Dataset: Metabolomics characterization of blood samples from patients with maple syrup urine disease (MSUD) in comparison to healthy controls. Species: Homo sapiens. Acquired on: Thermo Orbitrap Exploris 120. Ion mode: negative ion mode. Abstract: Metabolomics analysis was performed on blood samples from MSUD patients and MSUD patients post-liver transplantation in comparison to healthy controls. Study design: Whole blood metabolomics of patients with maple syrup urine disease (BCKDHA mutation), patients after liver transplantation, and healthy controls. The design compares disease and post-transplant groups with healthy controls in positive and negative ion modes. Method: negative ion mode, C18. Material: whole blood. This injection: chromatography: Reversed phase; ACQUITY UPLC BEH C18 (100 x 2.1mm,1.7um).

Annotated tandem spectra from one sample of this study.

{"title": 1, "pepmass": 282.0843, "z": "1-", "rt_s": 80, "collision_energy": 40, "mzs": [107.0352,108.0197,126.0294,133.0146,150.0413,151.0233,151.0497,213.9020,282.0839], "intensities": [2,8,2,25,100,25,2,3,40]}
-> Guanosine, C10H13N5O5, [M-H]-, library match (level 2). SMILES Nc1nc2c(ncn2C2OC(CO)C(O)C2O)c(=O)[nH]1 Stereochemistry is not determined.
Peak assignments: 282.0839 C10H12N5O5- precursor | 150.0413 C5H4N5O- | 126.0294 C4H4N3O2- | 108.0197 C4H2N3O-

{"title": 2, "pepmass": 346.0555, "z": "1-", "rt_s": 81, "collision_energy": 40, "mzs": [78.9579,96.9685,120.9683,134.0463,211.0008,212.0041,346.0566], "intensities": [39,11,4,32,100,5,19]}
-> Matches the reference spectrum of 3'-AMP. Formula C10H14N5O7P, ion [M-H]-, structure Nc1ncnc2c1ncn2C1OC(CO)C(OP(=O)(O)O)C1O.
Peak assignments: 346.0566 C10H13N5O7P- precursor | 134.0463 C5H4N5- deprotonated adenine | 120.9683 C2H2O4P- | 96.9685 H2O4P- dihydrogen phosphate | 78.9579 O3P- metaphosphate

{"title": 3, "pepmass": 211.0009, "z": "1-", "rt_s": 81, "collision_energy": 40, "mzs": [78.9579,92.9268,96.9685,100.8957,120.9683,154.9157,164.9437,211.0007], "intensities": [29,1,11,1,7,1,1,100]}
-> Composition C5H8O7P-; not identified further.
Peak assignments: 211.0007 C5H8O7P- precursor | 120.9683 C2H2O4P- | 96.9685 H2O4P- | 78.9579 O3P-

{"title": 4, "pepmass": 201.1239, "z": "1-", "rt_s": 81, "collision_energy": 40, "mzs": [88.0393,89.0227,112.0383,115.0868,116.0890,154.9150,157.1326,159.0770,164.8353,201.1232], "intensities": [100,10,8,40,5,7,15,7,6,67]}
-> C9H17N2O3-; most likely C9H18N2O3 as [M-H]-. No structure assigned.
Peak assignments: 201.1232 C9H17N2O3- precursor | 159.0770 C6H11N2O3- | 157.1326 C8H17N2O- | 115.0868 C5H11N2O- | 88.0393 C3H6NO2-
Candidates for C9H18N2O3 [M-H]-, with the chance of each: 2-[2-(propan-2-ylamino)propanoylamino]propanoic acid, CC(C)NC(C)C(=O)NC(C)C(=O)O: 0.17 | Leu-ala, CC(C)CC(N)C(=O)NC(C)C(=O)O: 0.15 | H-ile-ala-oh, CCC(C)C(N)C(=O)NC(C)C(=O)O: 0.06 | 2-[2-(propylamino)propanoylamino]propanoic acid, CCCNC(C)C(=O)NC(C)C(=O)O: 0.05 | something else: 0.57

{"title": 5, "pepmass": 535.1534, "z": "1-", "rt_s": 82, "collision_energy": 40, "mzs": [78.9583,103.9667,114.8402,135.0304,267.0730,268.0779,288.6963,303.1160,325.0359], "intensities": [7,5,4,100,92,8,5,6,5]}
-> Composition C20H23N8O10-; not identified further. Likely class: Purine nucleosides.
Peak assignments: 325.0359 C6H9N6O10- | 267.0730 C11H7N8O- | 135.0304 C5H3N4O-

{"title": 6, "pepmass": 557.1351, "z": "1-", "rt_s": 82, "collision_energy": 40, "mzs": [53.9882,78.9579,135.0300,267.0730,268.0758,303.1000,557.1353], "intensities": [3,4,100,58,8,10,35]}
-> Composition C20H22N8NaO10-; not identified further. This ion alone may not settle the call.
Peak assignments: 557.1353 C20H22N8NaO10- precursor | 135.0300 C5H3N4O-

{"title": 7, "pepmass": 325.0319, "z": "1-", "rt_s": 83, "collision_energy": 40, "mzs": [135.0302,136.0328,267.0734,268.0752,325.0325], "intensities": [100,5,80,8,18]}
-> Composition C10H11ClN4NaO5-; not identified further. This ion alone may not settle the call.
Peak assignments: 325.0325 C10H11ClN4NaO5- precursor | 135.0302 C5H3N4O-

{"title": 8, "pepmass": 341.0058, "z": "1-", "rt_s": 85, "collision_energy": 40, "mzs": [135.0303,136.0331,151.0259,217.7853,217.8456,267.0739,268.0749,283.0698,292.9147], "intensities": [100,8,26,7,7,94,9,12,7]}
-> No annotation.

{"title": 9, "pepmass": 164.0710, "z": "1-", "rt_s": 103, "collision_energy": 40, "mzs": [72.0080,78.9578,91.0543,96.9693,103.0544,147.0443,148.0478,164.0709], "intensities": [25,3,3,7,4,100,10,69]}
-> [M-H]-, C9H11NO2, NC(Cc1ccccc1)C(=O)O, Phenylalanine [level 2] Isomers are not excluded.
Peak assignments: 164.0709 C9H10NO2- precursor | 147.0443 C9H7O2- | 91.0543 C7H7- | 72.0080 C2H2NO2-

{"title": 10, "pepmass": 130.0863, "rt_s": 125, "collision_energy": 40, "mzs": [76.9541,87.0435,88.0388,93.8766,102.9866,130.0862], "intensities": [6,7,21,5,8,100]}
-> Unknown.

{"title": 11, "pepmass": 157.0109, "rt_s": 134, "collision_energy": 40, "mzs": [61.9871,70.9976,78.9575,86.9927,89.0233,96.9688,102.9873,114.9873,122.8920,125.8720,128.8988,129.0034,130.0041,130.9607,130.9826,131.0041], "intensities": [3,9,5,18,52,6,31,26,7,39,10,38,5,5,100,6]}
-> Not annotated.

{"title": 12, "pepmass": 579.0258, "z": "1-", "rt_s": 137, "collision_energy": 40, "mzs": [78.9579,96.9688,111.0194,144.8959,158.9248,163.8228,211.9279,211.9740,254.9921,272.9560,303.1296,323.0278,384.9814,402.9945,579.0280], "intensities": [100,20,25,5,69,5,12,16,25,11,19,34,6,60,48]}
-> [M-H]-, C15H22N2O18P2, O=C(O)C1OC(OP(=O)(O)OP(=O)(O)OCC2OC(n3ccc(=O)[nH]c3=O)C(O)C2O)C(O)C(O)C1O, Uridine 5'-diphosphoglucuronic acid [level 2] Stereochemistry is not determined.
Peak assignments: 579.0280 C15H21N2O18P2- precursor | 402.9945 C14H13O10P2- | 323.0278 C7H17O10P2- | 111.0194 C4H3N2O2- | 96.9688 H2O4P- | 78.9579 O3P-

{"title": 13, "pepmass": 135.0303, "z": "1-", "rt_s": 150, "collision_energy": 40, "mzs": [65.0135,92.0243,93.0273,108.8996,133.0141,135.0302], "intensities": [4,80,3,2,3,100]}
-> Composition C5H3N4O-; not identified further.
Peak assignments: 135.0302 C5H3N4O- precursor | 92.0243 C4H2N3- | 65.0135 C3HN2-

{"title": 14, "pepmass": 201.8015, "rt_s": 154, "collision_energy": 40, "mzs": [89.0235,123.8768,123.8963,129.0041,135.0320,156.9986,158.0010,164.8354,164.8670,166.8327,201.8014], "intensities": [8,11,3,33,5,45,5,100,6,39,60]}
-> Unknown.

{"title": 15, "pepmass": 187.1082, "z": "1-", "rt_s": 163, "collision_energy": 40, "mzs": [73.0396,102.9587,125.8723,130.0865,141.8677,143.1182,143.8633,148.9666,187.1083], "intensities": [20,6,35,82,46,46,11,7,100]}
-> C8H15N2O3-; most likely C8H16N2O3 as [M-H]-. No structure assigned. Likely class: Carboxylic acids and derivatives.
Peak assignments: 187.1083 C8H15N2O3- precursor | 143.1182 C7H15N2O- | 130.0865 C6H12NO2- | 73.0396 C2H5N2O-
Candidates for C8H16N2O3 [M-H]-, with the chance of each: Gly-Leu, CC(C)CC(NC(=O)CN)C(=O)O: 0.38 | Gly-Ile, CCC(C)C(NC(=O)CN)C(=O)O: 0.04 | something else: 0.58

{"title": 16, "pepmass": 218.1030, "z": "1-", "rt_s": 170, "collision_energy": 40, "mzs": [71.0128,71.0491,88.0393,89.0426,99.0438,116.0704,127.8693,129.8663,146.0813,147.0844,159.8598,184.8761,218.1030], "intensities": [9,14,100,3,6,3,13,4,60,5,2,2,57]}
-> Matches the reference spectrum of pantothenic acid. Formula C9H17NO5, ion [M-H]-, structure C(O)(C(=O)NCCC(=O)O)C(C)(C)CO.
Peak assignments: 218.1030 C9H16NO5- precursor | 146.0813 C6H12NO3- | 116.0704 C5H10NO2- | 99.0438 C5H7O2- | 88.0393 C3H6NO2- | 71.0491 C4H7O- | 71.0128 C3H3O2-

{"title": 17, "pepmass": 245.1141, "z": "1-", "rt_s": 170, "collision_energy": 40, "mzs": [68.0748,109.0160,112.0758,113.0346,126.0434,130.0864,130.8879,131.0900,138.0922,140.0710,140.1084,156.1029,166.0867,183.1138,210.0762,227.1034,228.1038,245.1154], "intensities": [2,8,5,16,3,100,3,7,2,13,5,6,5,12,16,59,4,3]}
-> C10H17N2O5-; most likely C10H18N2O5 as [M-H]-. No structure assigned.
Peak assignments: 245.1154 C10H17N2O5- precursor | 210.0762 C10H12NO4- | 166.0867 C9H12NO2- | 140.0710 C7H10NO2- | 130.0864 C6H12NO2- | 113.0346 C4H5N2O2- | 112.0758 C6H10NO-
Candidates for C10H18N2O5 [M-H]-, with the chance of each: aspartylleucine, CC(C)CC(NC(=O)C(N)CC(=O)O)C(=O)O: 0.16 | Asp-Ile, CCC(C)C(NC(=O)C(N)CC(=O)O)C(=O)O: 0.14 | something else: 0.70

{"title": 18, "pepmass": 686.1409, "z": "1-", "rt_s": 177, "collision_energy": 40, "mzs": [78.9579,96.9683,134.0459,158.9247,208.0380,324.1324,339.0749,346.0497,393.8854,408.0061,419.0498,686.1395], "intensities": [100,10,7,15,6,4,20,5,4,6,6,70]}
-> 3'-Dephosphocoenzyme A, CC(C)(COP(=O)(O)OP(=O)(O)OCC1OC(n2cnc3c(N)ncnc32)C(O)C1O)C(O)C(=O)NCCC(=O)NCCS; C21H35N7O13P2S, [M-H]-. No standard was run.
Peak assignments: 686.1395 C21H34N7O13P2S- precursor | 96.9683 H2O4P- dihydrogen phosphate | 78.9579 O3P- metaphosphate
Candidates for C21H35N7O13P2S [M-H]-, with the chance of each: 3'-Dephosphocoenzyme A, CC(C)(COP(=O)(O)OP(=O)(O)OCC1OC(n2cnc3c(N)ncnc32)C(O)C1O)C(O)C(=O)NCCC(=O)NCCS: 0.97 | something else: 0.03

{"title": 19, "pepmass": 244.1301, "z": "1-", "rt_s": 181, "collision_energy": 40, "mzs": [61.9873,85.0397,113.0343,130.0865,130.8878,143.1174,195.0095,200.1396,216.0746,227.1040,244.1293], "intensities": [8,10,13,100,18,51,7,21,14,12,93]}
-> C10H18N3O4-; most likely C10H19N3O4 as [M-H]-. No structure assigned.
Peak assignments: 244.1293 C10H18N3O4- precursor | 200.1396 C9H18N3O2- | 143.1174 C7H15N2O- | 130.0865 C6H12NO2- | 113.0343 C4H5N2O2- | 85.0397 C3H5N2O-
Candidates for C10H19N3O4 [M-H]-, with the chance of each: Gly-Gly-Leu, CC(C)CC(NC(=O)CNC(=O)CN)C(=O)O: 0.10 | Gly-Gly-Ile, CCC(C)C(NC(=O)CNC(=O)CN)C(=O)O: 0.04 | something else: 0.86

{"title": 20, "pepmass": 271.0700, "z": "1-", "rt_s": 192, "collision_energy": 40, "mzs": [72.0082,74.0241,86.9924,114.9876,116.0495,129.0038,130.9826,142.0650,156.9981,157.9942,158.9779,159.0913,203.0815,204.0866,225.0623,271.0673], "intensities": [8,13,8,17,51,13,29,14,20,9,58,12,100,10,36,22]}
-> Composition C12H12N2NaO4-; not identified further. This ion alone may not settle the call.
Peak assignments: 271.0673 C12H12N2NaO4- precursor | 225.0623 C11H10N2NaO2- | 203.0815 C11H11N2O2- | 159.0913 C10H11N2- | 142.0650 C10H8N- | 116.0495 C8H6N- | 74.0241 C2H4NO2- | 72.0082 C2H2NO2-

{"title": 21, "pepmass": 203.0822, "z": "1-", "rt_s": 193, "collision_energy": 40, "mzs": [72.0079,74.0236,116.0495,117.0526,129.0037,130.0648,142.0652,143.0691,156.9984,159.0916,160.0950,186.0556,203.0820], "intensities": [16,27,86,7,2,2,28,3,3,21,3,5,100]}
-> Level 2: Tryptophan | C11H12N2O2 | [M-H]- | NC(Cc1c[nH]c2ccccc12)C(=O)O No standard was run, so an isomer is possible. May be an in-source fragment of 20.
Peak assignments: 203.0820 C11H11N2O2- precursor | 186.0556 C11H8NO2- | 159.0916 C10H11N2- | 142.0652 C10H8N- | 130.0648 C9H8N- | 116.0495 C8H6N- | 74.0236 C2H4NO2- glycinate | 72.0079 C2H2NO2-

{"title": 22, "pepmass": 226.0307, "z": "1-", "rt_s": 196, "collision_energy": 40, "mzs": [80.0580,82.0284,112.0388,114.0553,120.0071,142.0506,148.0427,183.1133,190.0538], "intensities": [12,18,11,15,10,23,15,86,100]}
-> N-acetyl-dl-methionine, CSCCC(NC(C)=O)C(=O)O; C7H13NO3S, [M+Cl]-. No standard was run.
Peak assignments: 190.0538 C7H12NO3S- | 148.0427 C5H10NO2S- | 142.0506 C6H8NO3- | 114.0553 C5H8NO2- | 112.0388 C5H6NO2- | 82.0284 C4H4NO-
Candidates for C7H13NO3S [M+Cl]-, with the chance of each: N-acetyl-dl-methionine, CSCCC(NC(C)=O)C(=O)O: 0.97 | something else: 0.03

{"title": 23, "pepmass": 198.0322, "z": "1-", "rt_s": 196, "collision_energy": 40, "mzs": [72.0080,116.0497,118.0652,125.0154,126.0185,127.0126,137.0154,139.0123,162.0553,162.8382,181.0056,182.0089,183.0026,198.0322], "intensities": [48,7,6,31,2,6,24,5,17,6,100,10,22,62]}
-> Composition C9H9ClNO2-; not identified further. Likely class: Carboxylic acids and derivatives.
Peak assignments: 198.0322 C9H9ClNO2- precursor | 181.0056 C9H6ClO2- | 162.0553 C9H8NO2- | 137.0154 C8H6Cl- | 125.0154 C7H6Cl- | 118.0652 C8H8N- | 116.0497 C8H6N- | 72.0080 C2H2NO2-

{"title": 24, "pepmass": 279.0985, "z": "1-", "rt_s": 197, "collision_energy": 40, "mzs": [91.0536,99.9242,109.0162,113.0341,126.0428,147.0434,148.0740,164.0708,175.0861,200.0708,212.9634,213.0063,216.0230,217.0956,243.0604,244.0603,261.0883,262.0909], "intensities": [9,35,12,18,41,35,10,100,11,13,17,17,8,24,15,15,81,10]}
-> Composition C13H15N2O5-; not identified further. This ion alone may not settle the call.
Peak assignments: 244.0603 C13H10NO4- | 200.0708 C12H10NO2- | 175.0861 C10H11N2O- | 164.0708 C9H10NO2- | 147.0434 C9H7O2- | 126.0428 C5H6N2O2-• | 113.0341 C4H5N2O2- | 109.0162 C5H3NO2-•

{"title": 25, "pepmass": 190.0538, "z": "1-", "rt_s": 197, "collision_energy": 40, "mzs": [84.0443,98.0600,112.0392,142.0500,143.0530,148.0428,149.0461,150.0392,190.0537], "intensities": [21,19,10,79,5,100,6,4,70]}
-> C7H13NO3S, seen as [M-H]-. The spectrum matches N-acetyl-dl-methionine, C(C)(=O)NC(CCSC)C(=O)O (MSI level 2). Co-elutes with 22, which gives this ion as a fragment: possibly formed in the source.
Peak assignments: 190.0537 C7H12NO3S- precursor | 148.0428 C5H10NO2S- | 142.0500 C6H8NO3- | 112.0392 C5H6NO2- | 98.0600 C5H8NO- | 84.0443 C4H6NO-

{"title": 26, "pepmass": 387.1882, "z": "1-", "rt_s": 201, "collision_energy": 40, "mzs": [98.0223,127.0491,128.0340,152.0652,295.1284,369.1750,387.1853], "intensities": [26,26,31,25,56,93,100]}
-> C16H27N4O7-; most likely C16H28N4O7 as [M-H]-. No structure assigned.
Peak assignments: 387.1853 C16H27N4O7- precursor | 369.1750 C16H25N4O6- | 295.1284 C14H19N2O5- | 128.0340 C5H6NO3-
Candidates for C16H28N4O7 [M-H]-, with the chance of each: CC(C)C(NC(=O)C(NC(=O)C(CC(=O)O)NC(=O)CN)C(C)C)C(=O)O (in silico): 0.14 | something else: 0.86

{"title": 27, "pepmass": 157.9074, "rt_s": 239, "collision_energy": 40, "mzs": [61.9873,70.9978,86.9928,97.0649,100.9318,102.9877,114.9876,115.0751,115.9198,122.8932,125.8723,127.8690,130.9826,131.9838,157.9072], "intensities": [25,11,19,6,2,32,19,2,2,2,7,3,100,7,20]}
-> Not annotated.

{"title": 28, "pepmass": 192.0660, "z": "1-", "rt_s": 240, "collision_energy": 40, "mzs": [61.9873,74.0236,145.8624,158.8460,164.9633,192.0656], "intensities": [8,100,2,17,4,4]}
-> Phenylacetylglycine, O=C(O)CNC(=O)Cc1ccccc1; C10H11NO3, [M-H]-. No standard was run.
Peak assignments: 192.0656 C10H10NO3- precursor | 74.0236 C2H4NO2- glycinate
Candidates for C10H11NO3 [M-H]-, with the chance of each: Phenylacetylglycine, O=C(O)CNC(=O)Cc1ccccc1: 0.98 | something else: 0.02

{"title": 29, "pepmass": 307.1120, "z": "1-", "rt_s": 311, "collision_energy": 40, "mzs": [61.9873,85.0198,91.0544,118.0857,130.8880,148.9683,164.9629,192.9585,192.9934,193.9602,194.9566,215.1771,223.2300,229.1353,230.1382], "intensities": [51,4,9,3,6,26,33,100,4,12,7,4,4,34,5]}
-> Not annotated.
